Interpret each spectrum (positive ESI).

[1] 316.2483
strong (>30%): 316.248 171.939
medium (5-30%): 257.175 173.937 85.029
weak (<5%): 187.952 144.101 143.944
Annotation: Level 3: CAR 10:0 | C17H33NO4 | [M+H]+. Eluted at 7.0 min.
Peaks: 85.029 C4H5O2+; 144.101 C7H14NO2+; 257.175 C14H25O4+ (C3H9N lost); 316.248 precursor

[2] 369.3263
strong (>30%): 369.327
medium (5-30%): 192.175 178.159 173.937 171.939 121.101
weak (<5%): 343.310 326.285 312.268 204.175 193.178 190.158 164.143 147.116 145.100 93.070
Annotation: C25H41N2+; most likely C25H40N2 as [M+H]+. No structure assigned. (p = 0.95). Eluted at 7.2 min.
Chance of each structure for C25H40N2 [M+H]+: Haliclonadiamine, C1=CC2C(CC3CCCCC32)NCCCNC2CC3CCCCC3C2C=C1, p=0.30; 1,3-bis(1-tricyclo[5.3.1.03,9]undecanyl)imidazolidine, C1CC2CC3CC(N4CCN(C56CC7CCCC(C5)C(C7)C6)C4)(C2)CC3C1, p=0.08; 1,4-bis(2-adamantyl)-1,4-diazepane, C1CN(C2C3CC4CC(C3)CC2C4)CCN(C2C3CC4CC(C3)CC2C4)C1, p=0.06; something else, p=0.56
Peaks: 93.070 C7H9+; 121.101 C9H13+; 145.100 C11H13+; 147.116 C11H15+; 164.143 C11H18N+; 178.159 C12H20N+; 190.158 C13H20N+; 192.175 C13H22N+; 204.175 C14H22N+; 312.268 C22H34N+ (C3H7N lost); 343.310 C23H39N2+ (C2H2 lost); 369.327 precursor

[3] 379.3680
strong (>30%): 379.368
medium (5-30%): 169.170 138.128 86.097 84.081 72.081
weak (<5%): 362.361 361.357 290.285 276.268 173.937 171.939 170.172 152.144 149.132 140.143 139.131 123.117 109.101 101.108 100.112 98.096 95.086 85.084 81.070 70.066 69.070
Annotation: C24H47N2O+; most likely C24H46N2O as [M+H]+. No structure assigned. (p = 0.70). Eluted at 7.1 min.
Peaks: 69.070 C5H9+; 70.066 C4H8N+; 72.081 C4H10N+; 81.070 C6H9+; 84.081 C5H10N+; 86.097 C5H12N+; 98.096 C6H12N+; 100.112 C6H14N+; 101.108 C5H13N2+; 109.101 C8H13+; 123.117 C9H15+; 138.128 C9H16N+; 140.143 C9H18N+; 149.132 C11H17+; 169.170 C10H21N2+; 290.285 C20H36N+ (C4H11NO lost); 361.357 C24H45N2+ (H2O lost); 379.368 precursor

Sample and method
Species: Agelas (sponge)
Setting: Solomon Islands
Extract: dichloromethane-methanol (1:1)
Material: frozen sponge tissue
Method: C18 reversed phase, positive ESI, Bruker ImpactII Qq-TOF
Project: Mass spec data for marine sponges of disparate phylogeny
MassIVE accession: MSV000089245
